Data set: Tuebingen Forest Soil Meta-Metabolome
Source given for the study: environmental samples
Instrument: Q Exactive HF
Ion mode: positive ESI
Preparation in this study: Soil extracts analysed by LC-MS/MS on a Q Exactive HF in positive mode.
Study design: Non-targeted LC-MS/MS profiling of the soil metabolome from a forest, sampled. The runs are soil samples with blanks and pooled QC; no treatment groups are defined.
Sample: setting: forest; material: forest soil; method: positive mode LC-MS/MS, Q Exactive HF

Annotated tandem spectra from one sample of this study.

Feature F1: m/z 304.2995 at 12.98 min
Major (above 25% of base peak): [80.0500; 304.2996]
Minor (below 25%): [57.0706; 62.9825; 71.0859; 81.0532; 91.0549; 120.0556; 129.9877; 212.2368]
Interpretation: Fragments: 212.2368 C14H30N+, 91.0549 C7H7+, 80.0500 C5H6N+, 71.0859 C5H11+, 57.0706 C4H9+. Cetylpyridinium, CCCCCCCCCCCCCCCC[n+]1ccccc1 or a close isomer (C21H38N, [M]+). Class: Pyridines and derivatives. (p = 0.93).
Possible structures for C21H38N [M]+ (probability): 93% Cetylpyridinium, CCCCCCCCCCCCCCCC[n+]1ccccc1; 7% none of these

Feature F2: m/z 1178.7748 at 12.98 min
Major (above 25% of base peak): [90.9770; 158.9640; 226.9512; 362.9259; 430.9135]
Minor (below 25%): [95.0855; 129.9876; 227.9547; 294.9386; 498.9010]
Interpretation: No confident match or formula.

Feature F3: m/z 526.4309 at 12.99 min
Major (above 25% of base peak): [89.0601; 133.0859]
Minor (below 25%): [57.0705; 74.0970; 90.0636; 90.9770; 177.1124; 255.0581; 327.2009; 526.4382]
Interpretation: Likely formula C27H56O8 ([M+NH4]+, ion C27H60NO8+). (p = 0.95).
Possible structures for C27H56O8 [M+NH4]+ (probability): 19% CCCCCCCCCCCCCOCCOCCOCCOCCOCCOCCOCCO; 10% CCCCCCCCCCCC(C)OCCOCCOCCOCCOCCOCCOCCO (in silico); 71% none of these

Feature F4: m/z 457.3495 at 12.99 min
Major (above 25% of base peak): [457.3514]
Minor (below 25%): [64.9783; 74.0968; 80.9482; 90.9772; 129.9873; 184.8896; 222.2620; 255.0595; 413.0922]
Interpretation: No annotation.

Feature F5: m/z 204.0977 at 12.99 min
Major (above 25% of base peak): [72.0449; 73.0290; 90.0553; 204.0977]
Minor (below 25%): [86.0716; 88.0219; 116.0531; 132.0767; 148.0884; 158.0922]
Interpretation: Assigned ions: 158.0922 C6H12N3O2+, 132.0767 C4H10N3O2+, 90.0553 C3H8NO2+, 86.0716 C3H8N3+, 73.0290 C3H5O2+, 72.0449 C3H6NO+. Best ion formula, uncertain: C7H14N3O4+. (p = 0.82)

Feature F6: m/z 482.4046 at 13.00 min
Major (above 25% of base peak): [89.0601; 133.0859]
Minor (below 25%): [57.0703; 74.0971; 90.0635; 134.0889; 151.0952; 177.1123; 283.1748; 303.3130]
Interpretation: Likely formula C25H52O7 ([M+NH4]+, ion C25H56NO7+). Class: Organooxygen compounds. (p = 0.93).
Possible structures for C25H52O7 [M+NH4]+ (probability): 21% CCCCCCCCCCCCCOCCOCCOCCOCCOCCOCCO; 12% CCCCCCCCCCCC(C)OCCOCCOCCOCCOCCOCCO (in silico); 3% CC(C)CCCCCCCCCCOCCOCCOCCOCCOCCOCCO; 64% none of these

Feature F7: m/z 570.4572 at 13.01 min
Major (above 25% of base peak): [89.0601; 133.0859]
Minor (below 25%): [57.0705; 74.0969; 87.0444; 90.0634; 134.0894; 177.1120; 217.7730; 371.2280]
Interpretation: Assigned ions: 177.1120 C8H17O4+, 89.0601 C4H9O2+. Likely formula C29H60O9 ([M+NH4]+, ion C29H64NO9+). Class: Organooxygen compounds. (p = 0.94).
Possible structures for C29H60O9 [M+NH4]+ (probability): 26% CCCCCCCCCCCC(C)OCCOCCOCCOCCOCCOCCOCCOCCO; 14% CCCCCCCCCCCCCOCCOCCOCCOCCOCCOCCOCCOCCO; 4% CCCCCCCCCCC(CC)OCCOCCOCCOCCOCCOCCOCCOCCO (in silico); 3% CCCCCCC(CCCCCC)OCCOCCOCCOCCOCCOCCOCCOCCO (in silico); 53% none of these

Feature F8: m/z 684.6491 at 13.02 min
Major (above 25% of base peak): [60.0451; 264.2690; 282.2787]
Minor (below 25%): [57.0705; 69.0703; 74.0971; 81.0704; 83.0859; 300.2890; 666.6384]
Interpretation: Likely formula C42H85NO5 ([M+H]+, ion C42H86NO5+). (p = 0.97)

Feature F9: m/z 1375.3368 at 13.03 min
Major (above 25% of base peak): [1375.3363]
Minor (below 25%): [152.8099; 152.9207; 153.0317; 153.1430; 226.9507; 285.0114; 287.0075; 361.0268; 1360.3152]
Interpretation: Not annotated.

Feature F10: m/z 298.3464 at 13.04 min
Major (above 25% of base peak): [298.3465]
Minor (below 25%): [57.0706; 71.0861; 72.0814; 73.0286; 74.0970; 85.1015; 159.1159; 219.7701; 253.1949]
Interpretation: Peaks explained: 74.0970 C4H12N+, 57.0706 C4H9+. The ion is C20H44N+. (p = 1.00)

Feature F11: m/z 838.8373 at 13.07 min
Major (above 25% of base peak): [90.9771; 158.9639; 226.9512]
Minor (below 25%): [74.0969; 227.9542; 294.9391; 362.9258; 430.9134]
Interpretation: Not annotated.

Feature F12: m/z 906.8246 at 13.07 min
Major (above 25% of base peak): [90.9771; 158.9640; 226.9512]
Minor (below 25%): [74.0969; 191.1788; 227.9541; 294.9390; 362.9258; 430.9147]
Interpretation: No annotation.

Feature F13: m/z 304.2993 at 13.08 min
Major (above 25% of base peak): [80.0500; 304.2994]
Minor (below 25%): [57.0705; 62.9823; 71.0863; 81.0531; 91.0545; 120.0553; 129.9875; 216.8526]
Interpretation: Peaks explained: 91.0545 C7H7+, 80.0500 C5H6N+, 71.0863 C5H11+, 57.0705 C4H9+. Cetylpyridinium, CCCCCCCCCCCCCCCC[n+]1ccccc1 or a close isomer (C21H38N, [M]+). (p = 0.92).
Possible structures for C21H38N [M]+ (probability): 92% Cetylpyridinium, CCCCCCCCCCCCCCCC[n+]1ccccc1; 8% none of these

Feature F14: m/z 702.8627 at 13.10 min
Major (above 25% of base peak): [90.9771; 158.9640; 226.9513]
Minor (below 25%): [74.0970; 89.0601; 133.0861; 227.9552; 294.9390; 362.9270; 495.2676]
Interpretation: Unassigned.

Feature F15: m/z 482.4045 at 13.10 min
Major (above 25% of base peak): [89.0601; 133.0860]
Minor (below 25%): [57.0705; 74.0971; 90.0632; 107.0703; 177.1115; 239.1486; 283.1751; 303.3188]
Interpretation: Likely formula C25H52O7 ([M+NH4]+, ion C25H56NO7+). (p = 0.93).
Possible structures for C25H52O7 [M+NH4]+ (probability): 21% CCCCCCCCCCCCCOCCOCCOCCOCCOCCOCCO; 12% CCCCCCCCCCCC(C)OCCOCCOCCOCCOCCOCCO (in silico); 3% CC(C)CCCCCCCCCCOCCOCCOCCOCCOCCOCCO; 64% none of these

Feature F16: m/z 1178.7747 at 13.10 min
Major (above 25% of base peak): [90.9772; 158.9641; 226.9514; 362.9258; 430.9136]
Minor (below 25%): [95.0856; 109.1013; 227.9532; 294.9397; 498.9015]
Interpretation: Unknown.

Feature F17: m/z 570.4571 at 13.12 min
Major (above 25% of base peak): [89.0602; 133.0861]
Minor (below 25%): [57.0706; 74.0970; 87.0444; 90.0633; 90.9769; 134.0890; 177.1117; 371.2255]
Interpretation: Likely formula C29H60O9 ([M+NH4]+, ion C29H64NO9+). (p = 0.95).
Possible structures for C29H60O9 [M+NH4]+ (probability): 26% CCCCCCCCCCCC(C)OCCOCCOCCOCCOCCOCCOCCOCCO; 14% CCCCCCCCCCCCCOCCOCCOCCOCCOCCOCCOCCOCCO; 4% CCCCCCCCCCC(CC)OCCOCCOCCOCCOCCOCCOCCOCCO (in silico); 3% CCCCCCC(CCCCCC)OCCOCCOCCOCCOCCOCCOCCOCCO (in silico); 53% none of these

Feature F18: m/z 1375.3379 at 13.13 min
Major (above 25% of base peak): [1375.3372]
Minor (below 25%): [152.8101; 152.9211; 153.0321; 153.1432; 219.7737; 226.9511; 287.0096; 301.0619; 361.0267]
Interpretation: Unassigned.

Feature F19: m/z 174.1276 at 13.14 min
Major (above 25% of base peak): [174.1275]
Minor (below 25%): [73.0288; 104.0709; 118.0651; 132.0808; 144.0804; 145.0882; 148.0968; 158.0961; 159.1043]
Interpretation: Fragments: 144.0804 C10H10N+, 132.0808 C9H10N+, 118.0651 C8H8N+. Likely formula C12H15N ([M+H]+, ion C12H16N+). (p = 0.94).
Possible structures for C12H15N [M+H]+ (probability): 43% 2,2,4-Trimethyl-1,2-dihydroquinoline, CC1=CC(C)(C)Nc2ccccc21; 5% 4-methyl-N-phenylpent-4-en-2-imine, C=C(C)CC(C)=Nc1ccccc1; 52% none of these

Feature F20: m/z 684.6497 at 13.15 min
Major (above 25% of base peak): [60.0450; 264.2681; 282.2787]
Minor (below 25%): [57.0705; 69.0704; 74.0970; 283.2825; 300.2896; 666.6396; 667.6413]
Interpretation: Fragment formulas: 300.2896 C18H38NO2+, 282.2787 C18H36NO+, 264.2681 C18H34N+, 60.0450 C2H6NO+. Likely formula C42H85NO5 ([M+H]+, ion C42H86NO5+). (p = 0.98)

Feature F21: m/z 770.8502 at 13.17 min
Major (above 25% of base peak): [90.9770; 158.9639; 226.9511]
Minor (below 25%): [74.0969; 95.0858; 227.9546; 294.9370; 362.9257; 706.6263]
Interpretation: No confident match or formula.

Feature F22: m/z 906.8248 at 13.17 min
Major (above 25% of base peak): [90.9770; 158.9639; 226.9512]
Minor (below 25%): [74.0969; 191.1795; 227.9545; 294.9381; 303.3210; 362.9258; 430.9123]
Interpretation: Unassigned.

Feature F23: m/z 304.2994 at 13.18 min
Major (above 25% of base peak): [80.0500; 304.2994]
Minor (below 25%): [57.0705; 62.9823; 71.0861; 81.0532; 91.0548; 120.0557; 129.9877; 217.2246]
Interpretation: Fragment formulas: 91.0548 C7H7+, 80.0500 C5H6N+, 71.0861 C5H11+, 57.0705 C4H9+. Cetylpyridinium, CCCCCCCCCCCCCCCC[n+]1ccccc1 or a close isomer (C21H38N, [M]+). (p = 0.92).
Possible structures for C21H38N [M]+ (probability): 92% Cetylpyridinium, CCCCCCCCCCCCCCCC[n+]1ccccc1; 8% none of these

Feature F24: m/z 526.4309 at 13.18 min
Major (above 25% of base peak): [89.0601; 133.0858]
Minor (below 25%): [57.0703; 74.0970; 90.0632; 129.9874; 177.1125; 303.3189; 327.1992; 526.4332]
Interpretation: Likely formula C27H56O8 ([M+NH4]+, ion C27H60NO8+). (p = 0.94).
Possible structures for C27H56O8 [M+NH4]+ (probability): 19% CCCCCCCCCCCCCOCCOCCOCCOCCOCCOCCOCCO; 10% CCCCCCCCCCCC(C)OCCOCCOCCOCCOCCOCCOCCO (in silico); 71% none of these

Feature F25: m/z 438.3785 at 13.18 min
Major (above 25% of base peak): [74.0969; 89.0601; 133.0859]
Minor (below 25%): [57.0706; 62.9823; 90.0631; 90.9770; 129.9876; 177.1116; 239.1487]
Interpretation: Assigned ions: 239.1487 C10H23O6+, 57.0706 C4H9+. The ion is C23H52NO6+. (p = 0.97)

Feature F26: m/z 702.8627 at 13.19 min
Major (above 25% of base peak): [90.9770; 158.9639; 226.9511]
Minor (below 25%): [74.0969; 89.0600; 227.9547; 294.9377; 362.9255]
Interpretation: Unassigned.

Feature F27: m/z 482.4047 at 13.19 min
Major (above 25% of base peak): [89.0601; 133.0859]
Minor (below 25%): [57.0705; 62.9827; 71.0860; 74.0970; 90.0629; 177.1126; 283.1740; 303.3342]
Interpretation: Likely formula C25H52O7 ([M+NH4]+, ion C25H56NO7+). (p = 0.93).
Possible structures for C25H52O7 [M+NH4]+ (probability): 21% CCCCCCCCCCCCCOCCOCCOCCOCCOCCOCCO; 12% CCCCCCCCCCCC(C)OCCOCCOCCOCCOCCOCCO (in silico); 3% CC(C)CCCCCCCCCCOCCOCCOCCOCCOCCOCCO; 64% none of these

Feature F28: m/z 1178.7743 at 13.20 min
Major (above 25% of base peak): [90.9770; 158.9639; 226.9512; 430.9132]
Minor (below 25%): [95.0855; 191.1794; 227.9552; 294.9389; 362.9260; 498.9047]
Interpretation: Not annotated.

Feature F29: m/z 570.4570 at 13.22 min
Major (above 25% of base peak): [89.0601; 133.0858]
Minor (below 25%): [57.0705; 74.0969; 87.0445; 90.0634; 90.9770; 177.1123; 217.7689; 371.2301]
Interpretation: Peaks explained: 177.1123 C8H17O4+, 89.0601 C4H9O2+, 87.0445 C4H7O2+. Likely formula C29H60O9 ([M+NH4]+, ion C29H64NO9+). (p = 0.94).
Possible structures for C29H60O9 [M+NH4]+ (probability): 26% CCCCCCCCCCCC(C)OCCOCCOCCOCCOCCOCCOCCOCCO; 14% CCCCCCCCCCCCCOCCOCCOCCOCCOCCOCCOCCOCCO; 4% CCCCCCCCCCC(CC)OCCOCCOCCOCCOCCOCCOCCOCCO (in silico); 3% CCCCCCC(CCCCCC)OCCOCCOCCOCCOCCOCCOCCOCCO (in silico); 53% none of these

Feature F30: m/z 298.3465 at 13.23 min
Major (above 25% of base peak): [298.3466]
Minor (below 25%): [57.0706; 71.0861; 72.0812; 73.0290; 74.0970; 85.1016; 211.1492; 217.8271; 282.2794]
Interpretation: Fragment formulas: 85.1016 C6H13+, 74.0970 C4H12N+, 71.0861 C5H11+, 57.0706 C4H9+. The ion is C20H44N+. (p = 1.00)

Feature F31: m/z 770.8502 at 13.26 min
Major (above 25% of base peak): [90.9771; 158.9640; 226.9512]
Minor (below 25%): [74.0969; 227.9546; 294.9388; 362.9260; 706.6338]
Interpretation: No annotation.

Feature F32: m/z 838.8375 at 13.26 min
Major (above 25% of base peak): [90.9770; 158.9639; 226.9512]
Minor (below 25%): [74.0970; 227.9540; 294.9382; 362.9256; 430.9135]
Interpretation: Unassigned.

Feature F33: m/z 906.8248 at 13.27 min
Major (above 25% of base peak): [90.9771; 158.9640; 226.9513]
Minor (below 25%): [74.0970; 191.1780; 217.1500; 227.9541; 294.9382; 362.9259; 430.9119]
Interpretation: Unassigned.

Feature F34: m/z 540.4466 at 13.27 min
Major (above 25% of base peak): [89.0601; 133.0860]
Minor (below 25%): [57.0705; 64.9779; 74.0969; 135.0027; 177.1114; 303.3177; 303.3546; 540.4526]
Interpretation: The ion is C28H62NO8+. (p = 0.94)

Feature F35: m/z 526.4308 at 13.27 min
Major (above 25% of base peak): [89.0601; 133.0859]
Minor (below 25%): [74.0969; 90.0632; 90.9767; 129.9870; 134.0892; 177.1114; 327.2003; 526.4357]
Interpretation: Likely formula C27H56O8 ([M+NH4]+, ion C27H60NO8+). (p = 0.95).
Possible structures for C27H56O8 [M+NH4]+ (probability): 19% CCCCCCCCCCCCCOCCOCCOCCOCCOCCOCCOCCO; 10% CCCCCCCCCCCC(C)OCCOCCOCCOCCOCCOCCOCCO (in silico); 71% none of these

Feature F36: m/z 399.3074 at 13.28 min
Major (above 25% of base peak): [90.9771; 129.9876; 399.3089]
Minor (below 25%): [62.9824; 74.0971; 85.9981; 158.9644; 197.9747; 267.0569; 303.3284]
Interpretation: Unassigned.

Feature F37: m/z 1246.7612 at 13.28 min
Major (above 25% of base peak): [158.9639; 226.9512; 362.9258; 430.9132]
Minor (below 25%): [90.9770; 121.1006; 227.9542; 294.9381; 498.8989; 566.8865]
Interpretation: No confident match or formula.

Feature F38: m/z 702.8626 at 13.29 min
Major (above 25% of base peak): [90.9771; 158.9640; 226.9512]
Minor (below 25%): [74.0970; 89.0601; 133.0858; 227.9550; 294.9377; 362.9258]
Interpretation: Not annotated.
